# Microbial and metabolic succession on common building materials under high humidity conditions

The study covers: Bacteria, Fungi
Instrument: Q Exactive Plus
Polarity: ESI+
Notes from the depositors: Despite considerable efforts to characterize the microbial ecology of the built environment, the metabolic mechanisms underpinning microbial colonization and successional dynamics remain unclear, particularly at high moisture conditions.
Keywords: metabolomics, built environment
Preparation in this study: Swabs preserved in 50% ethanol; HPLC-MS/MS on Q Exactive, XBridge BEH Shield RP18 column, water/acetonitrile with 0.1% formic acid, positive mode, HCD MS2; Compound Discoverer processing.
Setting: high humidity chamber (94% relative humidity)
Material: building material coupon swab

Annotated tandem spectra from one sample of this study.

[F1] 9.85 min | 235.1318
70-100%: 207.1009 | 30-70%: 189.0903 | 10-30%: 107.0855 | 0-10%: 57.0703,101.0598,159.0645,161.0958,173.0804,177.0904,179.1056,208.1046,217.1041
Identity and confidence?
Ion formula C14H19O3+; adduct and structure open. (p = 1.00).
Peak formulas, by exact mass: m/z 57.0703 C4H9+ (loss of C10H10O3) | m/z 107.0855 C8H11+ (loss of C6H8O3) | m/z 177.0904 C11H13O2+ (loss of C3H6O) | m/z 179.1056 C11H15O2+ (loss of C3H4O) | m/z 189.0903 C12H13O2+ (loss of C2H6O) | m/z 207.1009 C12H15O3+ (loss of C2H4)

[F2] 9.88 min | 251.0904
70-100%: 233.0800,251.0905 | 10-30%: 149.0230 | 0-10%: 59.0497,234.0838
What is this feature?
Ion C13H15O5+, likely [M+H]+ of C13H14O5; structure open. (p = 0.95).
Possible structures for C13H14O5 [M+H]+ (probability): Citrinin, CC1=c2c(C)c(O)c(C(=O)O)c(O)c2=COC1C, p=0.29 | 4-(1,3-benzodioxol-5-yl)-3,3-dimethyl-4-oxobutanoic acid, CC(C)(CC(=O)O)C(=O)c1ccc2c(c1)OCO2, p=0.05 | 4-(1,3-benzodioxol-5-yl)-2,3-dimethyl-4-oxobutanoic acid, CC(C(=O)O)C(C)C(=O)c1ccc2c(c1)OCO2, p=0.05 | 4-(1,3-benzodioxol-5-yl)-2,2-dimethyl-4-oxobutanoic acid, CC(C)(CC(=O)c1ccc2c(c1)OCO2)C(=O)O, p=0.05 | not listed, p=0.56
Peak formulas, by exact mass: m/z 59.0497 C3H7O+ (loss of C10H8O4) | m/z 149.0230 C8H5O3+ (loss of C5H10O2) | m/z 233.0800 C13H13O4+ (loss of H2O) | m/z 251.0905 C13H15O5+ precursor

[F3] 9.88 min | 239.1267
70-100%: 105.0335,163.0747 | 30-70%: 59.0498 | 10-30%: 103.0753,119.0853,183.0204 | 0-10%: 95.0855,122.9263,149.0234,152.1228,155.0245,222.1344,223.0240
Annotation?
Ion C13H19O4+, likely [M+H]+ of C13H18O4; structure open. (p = 0.97).
Possible structures for C13H18O4 [M+H]+ (probability): 2-[2-(2-methoxyethoxy)ethoxy]-1-phenylethanone, COCCOCCOCC(=O)c1ccccc1, p=0.14 | 1-(2-hydroxypropoxy)propan-2-yl benzoate, CC(O)COCC(C)OC(=O)c1ccccc1, p=0.09 | not listed, p=0.77
Peak formulas, by exact mass: m/z 59.0498 C3H7O+ (loss of C10H12O3) | m/z 95.0855 C7H11+ (loss of C6H8O4) | m/z 103.0753 C5H11O2+ (loss of C8H8O2) | m/z 105.0335 C7H5O+ (loss of C6H14O3) | m/z 119.0853 C9H11+ (loss of C4H8O4) | m/z 163.0747 C10H11O2+ (loss of C3H8O2)

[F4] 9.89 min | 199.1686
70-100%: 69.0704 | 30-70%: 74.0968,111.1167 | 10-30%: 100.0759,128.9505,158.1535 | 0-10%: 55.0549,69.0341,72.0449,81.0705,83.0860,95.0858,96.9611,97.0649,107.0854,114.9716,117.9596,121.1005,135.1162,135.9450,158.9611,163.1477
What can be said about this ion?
Ion C12H23O2+, likely [M+H]+ of C12H22O2; structure open. (p = 0.94).
Peak formulas, by exact mass: m/z 55.0549 C4H7+ (loss of C8H16O2) | m/z 69.0704 C5H9+ (loss of C7H14O2) | m/z 81.0705 C6H9+ (loss of C6H14O2) | m/z 83.0860 C6H11+ (loss of C6H12O2) | m/z 95.0858 C7H11+ (loss of C5H12O2) | m/z 111.1167 C8H15+ (loss of C4H8O2)

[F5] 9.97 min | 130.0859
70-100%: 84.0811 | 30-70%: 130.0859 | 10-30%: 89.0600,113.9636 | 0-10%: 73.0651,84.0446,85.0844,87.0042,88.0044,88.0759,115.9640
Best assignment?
Ion C6H12NO2+, likely [M+H]+ of C6H11NO2; structure open. (p = 0.94).
Peak formulas, by exact mass: m/z 84.0446 C4H6NO+ (loss of C2H6O) | m/z 84.0811 C5H10N+ (loss of CH2O2) | m/z 88.0759 C4H10NO+ (loss of C2H2O) | m/z 89.0600 C4H9O2+ (loss of C2H3N) | m/z 130.0859 C6H12NO2+ precursor

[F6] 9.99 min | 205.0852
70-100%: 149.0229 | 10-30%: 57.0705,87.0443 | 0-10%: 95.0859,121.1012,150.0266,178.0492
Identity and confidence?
Ion formula C12H13O3+; adduct and structure open. (p = 1.00).
Peak formulas, by exact mass: m/z 57.0705 C4H9+ (loss of C8H4O3) | m/z 87.0443 C4H7O2+ (loss of C8H6O) | m/z 149.0229 C8H5O3+ (loss of C4H8)

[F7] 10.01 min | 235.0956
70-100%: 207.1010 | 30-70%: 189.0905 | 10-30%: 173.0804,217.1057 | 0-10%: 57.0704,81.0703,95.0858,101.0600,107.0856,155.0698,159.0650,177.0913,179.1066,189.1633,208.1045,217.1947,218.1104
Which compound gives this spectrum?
Ion formula C13H15O4+; adduct and structure open. (p = 0.99).
Peak formulas, by exact mass: m/z 101.0600 C5H9O2+ (loss of C8H6O2) | m/z 155.0698 C8H11O3+ (loss of C5H4O) | m/z 159.0650 C7H11O4+ (loss of C6H4) | m/z 179.1066 C11H15O2+ (loss of C2O2) | m/z 189.0905 C12H13O2+ (loss of CH2O2) | m/z 207.1010 C12H15O3+ (loss of CO)

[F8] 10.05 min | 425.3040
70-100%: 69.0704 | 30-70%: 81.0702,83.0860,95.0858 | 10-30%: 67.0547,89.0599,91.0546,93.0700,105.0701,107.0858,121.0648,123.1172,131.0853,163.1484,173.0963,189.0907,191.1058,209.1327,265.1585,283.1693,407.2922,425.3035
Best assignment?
Ion formula C28H41O3+; adduct and structure open. (p = 1.00).
Peak formulas, by exact mass: m/z 67.0547 C5H7+ | m/z 69.0704 C5H9+ | m/z 81.0702 C6H9+ | m/z 83.0860 C6H11+ | m/z 91.0546 C7H7+ | m/z 93.0700 C7H9+ | m/z 95.0858 C7H11+ | m/z 105.0701 C8H9+ | m/z 107.0858 C8H11+ | m/z 121.0648 C8H9O+ | m/z 123.1172 C9H15+ | m/z 131.0853 C10H11+ | m/z 163.1484 C12H19+ | m/z 173.0963 C12H13O+ | m/z 189.0907 C12H13O2+ | m/z 191.1058 C12H15O2+ | m/z 209.1327 C16H17+ | m/z 265.1585 C19H21O+ (loss of C9H20O2) | m/z 283.1693 C19H23O2+ (loss of C9H18O) | m/z 407.2922 C28H39O2+ (loss of H2O) | m/z 425.3035 C28H41O3+ precursor
